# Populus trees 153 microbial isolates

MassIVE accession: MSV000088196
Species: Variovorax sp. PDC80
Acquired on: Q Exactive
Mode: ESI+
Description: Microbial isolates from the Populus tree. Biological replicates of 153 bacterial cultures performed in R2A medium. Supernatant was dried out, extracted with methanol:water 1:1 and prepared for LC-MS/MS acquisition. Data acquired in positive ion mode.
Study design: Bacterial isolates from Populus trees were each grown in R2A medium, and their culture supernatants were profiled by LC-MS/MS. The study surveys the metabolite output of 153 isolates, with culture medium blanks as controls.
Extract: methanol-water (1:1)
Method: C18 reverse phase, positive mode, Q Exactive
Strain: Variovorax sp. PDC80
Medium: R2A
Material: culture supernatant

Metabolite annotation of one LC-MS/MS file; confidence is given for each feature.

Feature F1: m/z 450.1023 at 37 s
178.0726,31(C7H8N5O+) 206.0675,12(C8H8N5O2+) 238.0938,100(C9H12N5O3+) 239.0978,5
Call: Ion formula C14H21N5O10P+; adduct and structure open. Likely class: Purine nucleotides. Estimated probability 0.94.

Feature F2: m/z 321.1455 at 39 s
110.0714,4 112.0759,100(C6H10NO+) 113.0792,4 116.0708,7(C5H10NO2+) 129.1024,7
138.0551,6(C7H8NO2+ (loss of C9H13NO3)) 168.0658,3 173.1287,45(C8H17N2O2+ (loss of C8H4O3)) 174.1321,5 175.1192,4
186.0763,4(C8H12NO4+ (loss of C8H9NO)) 201.1236,8(C9H17N2O3+ (loss of C7H4O2)) 224.0921,17(C11H14NO4+ (loss of C5H7NO)) 228.9789,7 275.1393,11(C15H19N2O3+ (loss of CH2O2))
276.1087,4 303.1824,5 321.1449,39(C16H21N2O5+ (precursor))
Call: C16H21N2O5+; most likely C16H20N2O5 as [M+H]+. No structure assigned. Estimated probability 0.97.

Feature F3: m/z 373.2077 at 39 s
110.0715,7(C5H8N3+) 116.0707,12(C5H10NO2+) 127.0868,23(C6H11N2O+) 129.1024,20 155.0818,33(C7H11N2O2+)
169.1339,8(C9H17N2O+) 171.0765,12(C7H11N2O3+) 183.1494,12(C10H19N2O+ (loss of C6H10N2O5)) 197.1286,11(C10H17N2O2+ (loss of C6H12N2O4)) 198.1243,6(C9H16N3O2+ (loss of C7H13NO4))
199.1444,12(C10H19N2O2+ (loss of C6H10N2O4)) 211.1444,6(C11H19N2O2+ (loss of C5H10N2O4)) 227.1394,16(C11H19N2O3+ (loss of C5H10N2O3)) 240.1707,9(C12H22N3O2+ (loss of C4H7NO4)) 242.1140,7(C10H16N3O4+ (loss of C6H13NO2))
260.1245,100(C10H18N3O5+ (loss of C6H11NO)) 320.1971,6 373.2070,22(C16H29N4O6+ (precursor))
Call: C16H29N4O6+; most likely C16H28N4O6 as [M+H]+. No structure assigned. Estimated probability 0.98.

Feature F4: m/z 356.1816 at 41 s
110.0714,10(C5H8N3+) 116.0707,9(C5H10NO2+) 129.1024,22 130.0865,24(C6H12NO2+) 141.1025,9(C7H13N2O+)
153.1389,9(C9H17N2+) 181.1338,18(C10H17N2O+ (loss of C6H9NO5)) 183.1131,77(C9H15N2O2+ (loss of C7H11NO4)) 195.1131,15(C10H15N2O2+ (loss of C6H11NO4)) 209.1286,12(C11H17N2O2+ (loss of C5H9NO4))
211.1080,43(C10H15N2O3+ (loss of C6H11NO3)) 239.1030,100(C11H15N2O4+ (loss of C5H11NO2)) 241.1187,21(C11H17N2O4+ (loss of C5H9NO2)) 259.1292,79(C11H19N2O5+ (loss of C5H7NO)) 271.0379,17
289.0485,23 315.0641,14 356.1817,68(C16H26N3O6+ (precursor))
Call: C16H26N3O6+; most likely C16H25N3O6 as [M+H]+. No structure assigned. Estimated probability 0.96.

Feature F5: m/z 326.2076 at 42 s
116.0707,7(C5H10NO2+) 126.0551,3 183.1494,32(C10H19N2O+ (loss of C6H9NO3)) 184.1528,2 211.1445,34(C11H19N2O2+ (loss of C5H9NO2))
212.1480,2 213.1236,100(C10H17N2O3+ (loss of C6H11NO)) 214.1270,6 326.2077,6(C16H28N3O4+ (precursor))
Call: C16H28N3O4+; most likely C16H27N3O4 as [M+H]+. No structure assigned. Likely class: Polypeptides. Estimated probability 1.00.
Possible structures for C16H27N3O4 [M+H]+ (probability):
  47% Ile-Pro-Pro, CCC(C)C(N)C(=O)N1CCCC1C(=O)N1CCCC1C(=O)O
  32% Leu-Pro-Pro, CC(C)CC(N)C(=O)N1CCCC1C(=O)N1CCCC1C(=O)O
  21% not listed

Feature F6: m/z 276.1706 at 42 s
113.9639,5 120.0809,8 129.1024,12 130.0653,3 136.0759,4(C8H10NO+ (loss of C7H12N2O))
138.0551,7(C7H8NO2+ (loss of C8H14N2)) 163.9769,10 173.1287,4(C8H17N2O2+ (loss of C7H5N)) 175.0869,5(C10H11N2O+ (loss of C5H11NO)) 193.9302,12
203.0818,4(C11H11N2O2+ (loss of C4H11N)) 211.9311,4 211.9410,9 231.1496,10(C14H19N2O+ (loss of CH3NO)) 235.1080,6
259.1445,100(C15H19N2O2+ (loss of NH3)) 260.1480,9 276.1710,65(C15H22N3O2+ (precursor))
Call: Ion formula C15H22N3O2+; adduct and structure open. Likely class: Carboxylic acids and derivatives. Estimated probability 0.99.
Possible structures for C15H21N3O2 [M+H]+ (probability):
  39% 3-(4-aminobutyl)-6-benzylpiperazine-2,5-dione, NCCCCC1NC(=O)C(Cc2ccccc2)NC1=O
  61% not listed

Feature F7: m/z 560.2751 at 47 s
126.0550,7(C6H8NO2+) 129.1024,9 166.0534,15(C5H12NO3S+) 199.1078,8(C9H15N2O3+) 201.1236,9(C9H17N2O3+)
215.1506,7(C9H19N4O2+) 265.1222,8 280.1662,6(C14H22N3O3+) 296.1606,11(C14H22N3O4+) 351.2034,7(C17H27N4O4+)
367.2342,14 395.2296,12(C19H31N4O5+ (loss of C5H11NO3S)) 399.2246,9(C18H31N4O6+ (loss of C6H11NO2S)) 463.2223,20(C19H35N4O7S+ (loss of C5H7NO)) 496.2772,100(C23H38N5O7+ (loss of CH4OS))
497.2801,15 542.2634,12(C24H40N5O7S+ (loss of H2O)) 560.2759,81(C24H42N5O8S+ (precursor))
Call: C24H42N5O8S+; most likely C24H41N5O8S as [M+H]+. No structure assigned. Likely class: Polypeptides. Estimated probability 0.97.
Possible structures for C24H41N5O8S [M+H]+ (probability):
  15% CC(C)C(NC(=O)C(NC(=O)C1CCCN1C(=O)C1CCCN1)C(C)O)C(=O)NC(CCS(C)=O)C(=O)O (in silico)
  85% not listed

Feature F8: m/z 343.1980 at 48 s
116.0708,10(C5H10NO2+) 127.0867,64(C6H11N2O+) 129.1024,9 155.0817,100(C7H11N2O2+ (loss of C8H16N2O3)) 156.0852,5
183.1494,17(C10H19N2O+ (loss of C5H8N2O4)) 197.1287,5(C10H17N2O2+ (loss of C5H10N2O3)) 199.1079,7(C9H15N2O3+ (loss of C6H12N2O2)) 211.1444,11(C11H19N2O2+ (loss of C4H8N2O3)) 213.1235,5(C10H17N2O3+ (loss of C5H10N2O2))
227.1032,9(C10H15N2O4+ (loss of C5H12N2O)) 229.1186,5(C10H17N2O4+ (loss of C5H10N2O)) 231.0979,58(C9H15N2O5+ (loss of C6H12N2)) 240.1708,16(C12H22N3O2+ (loss of C3H5NO3)) 268.1658,14(C13H22N3O3+ (loss of C2H5NO2))
272.1604,4(C12H22N3O4+ (loss of C3H5NO)) 286.1764,6(C13H24N3O4+ (loss of C2H3NO)) 343.1977,6(C15H27N4O5+ (precursor))
Call: C15H27N4O5+; most likely C15H26N4O5 as [M+H]+. No structure assigned. Likely class: Polypeptides. Estimated probability 0.98.

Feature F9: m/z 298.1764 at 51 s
110.0713,7(C5H8N3+ (loss of C9H16O4)) 116.0707,8(C5H10NO2+ (loss of C9H14N2O2)) 120.0809,7 123.0805,4 129.1023,10
156.0770,3 167.1546,100(C10H19N2+ (loss of C4H5NO4)) 168.1579,6 195.1495,82(C11H19N2O+ (loss of C3H5NO3)) 196.1532,6
201.1236,39(C9H17N2O3+ (loss of C5H7NO)) 209.1284,4 211.1443,7(C11H19N2O2+ (loss of C3H5NO2)) 223.1444,69(C12H19N2O2+ (loss of C2H5NO2)) 224.1484,5
252.1345,3 254.1501,6(C12H20N3O3+ (loss of C2H4O)) 298.1764,53(C14H24N3O4+ (precursor))
Call: Tentative composition C14H24N3O4+. Estimated probability 0.52.

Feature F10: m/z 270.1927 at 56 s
182.1654,1 183.1494,3(C10H19N2O+ (loss of C2H5N3O)) 210.1604,3(C11H20N3O+ (loss of CH4N2O)) 211.1444,38(C11H19N2O2+ (loss of CH5N3)) 212.1480,2
228.1707,1 228.9790,1 236.1394,1 253.1663,14(C12H21N4O2+ (loss of NH3)) 254.1704,1
270.1928,100(C12H24N5O2+ (precursor))
Call: C12H24N5O2+; most likely C12H23N5O2 as [M+H]+. No structure assigned. Likely class: Carboxylic acids and derivatives. Estimated probability 0.99.
Possible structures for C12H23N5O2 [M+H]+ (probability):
  42% cyclo(L-Leu-Arg), CC(C)CC1NC(=O)C(CCCNC(=N)N)NC1=O
  4% CCC(C)C1NC(=O)C(CCCNC(=N)N)NC1=O (in silico)
  54% not listed

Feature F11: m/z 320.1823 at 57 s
120.0657,4 128.1072,2 173.1288,100(C8H17N2O2+ (loss of C5H9NO4)) 174.1321,5 201.1236,12(C9H17N2O3+ (loss of C4H9NO3))
215.1394,6(C10H19N2O3+ (loss of C3H7NO3)) 217.0824,3 302.1715,11(C13H24N3O5+ (loss of H2O))
Call: C13H26N3O6+; most likely C13H25N3O6 as [M+H]+. No structure assigned. Estimated probability 1.00.
Possible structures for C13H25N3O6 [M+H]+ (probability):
  6% Ser-Leu-Thr, CC(C)CC(NC(=O)C(N)CO)C(=O)NC(C(=O)O)C(C)O
  4% Ser-Ile-Thr, CCC(C)C(NC(=O)C(N)CO)C(=O)NC(C(=O)O)C(C)O
  90% not listed

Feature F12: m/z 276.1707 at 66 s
113.9638,4 120.0809,6 129.1024,6 175.0869,6(C10H11N2O+ (loss of C5H11NO)) 193.9302,9
203.0817,4 211.9311,4 211.9409,7 231.1495,10(C14H19N2O+ (loss of CH3NO)) 259.1445,100(C15H19N2O2+ (loss of NH3))
260.1481,9 276.1710,61(C15H22N3O2+ (precursor))
Call: C15H22N3O2+; most likely C15H21N3O2 as [M+H]+. No structure assigned. Likely class: Carboxylic acids and derivatives. Estimated probability 0.70.
Possible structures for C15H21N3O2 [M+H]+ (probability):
  39% 3-(4-aminobutyl)-6-benzylpiperazine-2,5-dione, NCCCCC1NC(=O)C(Cc2ccccc2)NC1=O
  61% not listed

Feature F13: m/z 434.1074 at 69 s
178.0726,30(C7H8N5O+) 206.0676,10(C8H8N5O2+) 238.0938,100(C9H12N5O3+ (loss of C5H9O6P)) 239.0977,6
Call: C14H21N5O9P+; most likely C14H20N5O9P as [M+H]+. No structure assigned. Estimated probability 0.96.
Possible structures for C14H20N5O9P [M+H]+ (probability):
  20% COC(=O)C(C)Nc1nc2c(ncn2C2CC(O)C(COP(=O)(O)O)O2)c(=O)[nH]1 (in silico)
  80% not listed

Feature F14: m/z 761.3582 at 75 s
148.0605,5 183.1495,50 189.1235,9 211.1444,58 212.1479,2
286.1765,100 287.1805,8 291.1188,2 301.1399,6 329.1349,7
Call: Not annotated.

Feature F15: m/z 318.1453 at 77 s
106.0500,4 143.0453,5(C5H7N2O3+ (loss of C11H13NO)) 144.0811,5(C10H10N+ (loss of C6H10N2O4)) 144.1021,9(C7H14NO2+ (loss of C9H6N2O2)) 148.0605,9(C5H10NO4+ (loss of C11H10N2))
158.0967,100(C11H12N+ (loss of C5H8N2O4)) 159.1000,6 161.0560,4(C5H9N2O4+ (loss of C11H11N)) 168.0811,8(C12H10N+ (loss of C4H10N2O4)) 170.0602,4
170.0967,6(C12H12N+ (loss of C4H8N2O4)) 184.0760,7(C12H10NO+ (loss of C4H10N2O3)) 185.1075,20(C12H13N2+ (loss of C4H7NO4)) 187.1233,3 196.0759,8(C13H10NO+ (loss of C3H10N2O3))
275.1028,5(C14H15N2O4+ (loss of C2H5N)) 301.1186,16(C16H17N2O4+ (loss of NH3)) 318.1453,7(C16H20N3O4+ (precursor))
Call: C16H20N3O4+; most likely C16H19N3O4 as [M+H]+. No structure assigned. Likely class: Harmala alkaloids. Estimated probability 0.99.
Possible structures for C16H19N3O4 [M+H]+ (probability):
  14% CC1NC(C(=O)NC(CO)C(=O)O)Cc2c1[nH]c1ccccc21 (in silico)
  86% not listed

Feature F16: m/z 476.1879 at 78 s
102.0551,8(C4H8NO2+) 116.0707,8(C5H10NO2+) 126.0551,10(C6H8NO2+) 130.0500,8(C5H8NO3+) 138.0551,100(C7H8NO2+)
139.0584,4 144.0657,26(C6H10NO3+) 148.0606,96(C5H10NO4+ (*NC(CCC(=O)O)C(=O)O)) 149.0639,3 168.0657,46(C8H10NO3+)
186.0763,40(C8H12NO4+ (*C1C(O)C2COC(O2)C1NC(C)=O)) 230.1027,3(C10H16NO5+ (*C(C)OC1C(O)C2COC(O2)C1NC(C)=O)) 258.0975,9(C11H16NO6+ (*C(=O)C(C)OC1C(O)C2COC(O2)C1NC(C)=O)) 291.1190,8 301.1398,96(C13H21N2O6+ (*C(C)NC(=O)C(C)OC1C(O)C2COC(O2)C1NC(C)=O))
302.1433,7 329.1347,29(C14H21N2O7+ (*C(=O)C(C)NC(=O)C(C)OC1C(O)C2COC(O2)C1NC(C)=O)) 330.1382,3
Call: C19H29N3O11, seen as [M+H]+. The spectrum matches (anNAM)-Ae, O1CC2OC1C(NC(C)=O)C(OC(C)C(=O)NC(C)C(=O)NC(CCC(=O)O)C(=O)O)C2O (MSI level 2). A positional isomer or stereoisomer could give the same spectrum. Belongs to Organic acids and derivatives / Carboxylic acids and derivatives.

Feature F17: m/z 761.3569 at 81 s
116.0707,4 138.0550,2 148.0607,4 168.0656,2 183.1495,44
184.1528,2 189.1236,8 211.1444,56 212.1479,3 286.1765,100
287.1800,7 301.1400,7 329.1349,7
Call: No confident match or formula.

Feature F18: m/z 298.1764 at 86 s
100.0758,3 110.0714,3 116.0706,4 129.1023,3 156.0772,3
167.1546,100(C10H19N2+ (loss of C4H5NO4)) 168.1577,6 195.1494,82(C11H19N2O+ (loss of C3H5NO3)) 196.1529,6 201.1236,32(C9H17N2O3+ (loss of C5H7NO))
211.1443,3 223.1445,65(C12H19N2O2+ (loss of C2H5NO2)) 224.1481,6 298.1766,70(C14H24N3O4+ (precursor))
Call: Tentative composition C14H24N3O4+. Estimated probability 0.52.

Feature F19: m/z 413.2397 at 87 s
116.0717,3 126.0561,11 129.1034,3 167.1183,4(C9H15N2O+) 171.1131,7(C8H15N2O2+)
175.1192,3(C6H15N4O2+) 195.1131,10(C10H15N2O2+) 199.1080,30(C9H15N2O3+) 201.1235,8(C9H17N2O3+) 211.1444,5(C11H19N2O2+)
219.1343,25(C9H19N2O4+ (loss of C10H14N2O2)) 296.1608,10(C14H22N3O4+ (loss of C5H11NO2)) 298.1765,7(C14H24N3O4+ (loss of C5H9NO2)) 314.1714,21(C14H24N3O5+ (loss of C5H9NO)) 316.1872,63(C14H26N3O5+ (loss of C5H7NO))
317.1910,7 395.2292,9(C19H31N4O5+ (loss of H2O)) 413.2393,100(C19H33N4O6+ (precursor))
Call: C19H33N4O6+; most likely C19H32N4O6 as [M+H]+. No structure assigned. Likely class: Polypeptides. Estimated probability 1.00.
Possible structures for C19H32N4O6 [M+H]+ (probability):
  20% CC(C)C(NC(=O)C(NC(=O)C1CCCN1C(=O)C1CCCN1)C(C)O)C(=O)O (in silico)
  80% not listed

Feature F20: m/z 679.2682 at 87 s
116.0707,3(C5H10NO2+) 126.0551,31(C6H8NO2+) 129.1024,4 130.0500,3 138.0551,100(C7H8NO2+)
139.0585,4 144.0657,25(C6H10NO3+) 148.0606,64(C5H10NO4+ (*NC(CCC(=O)O)C(=O)O)) 168.0658,63(C8H10NO3+) 186.0763,62(C8H12NO4+)
204.0869,79(C8H14NO5+ HexNAc oxonium) 205.0900,4 291.1190,16(C11H19N2O7+ (*OC(C)C(=O)NC(C)C(=O)NC(CCC(=O)O)C(=O)O)) 301.1398,63(C13H21N2O6+) 302.1428,4
329.1348,68(C14H21N2O7+) 330.1374,6 476.1877,3
Call: Neutral formula C27H42N4O16 ([M+H]+); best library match (NAG)(anNAM)-Ae, SMILES CC(=O)NC1C(OC2C3COC(O3)C(NC(C)=O)C2OC(C)C(=O)NC(C)C(=O)NC(CCC(=O)O)C(=O)O)OC(CO)C(O)C1O. Belongs to Organic acids and derivatives / Carboxylic acids and derivatives.
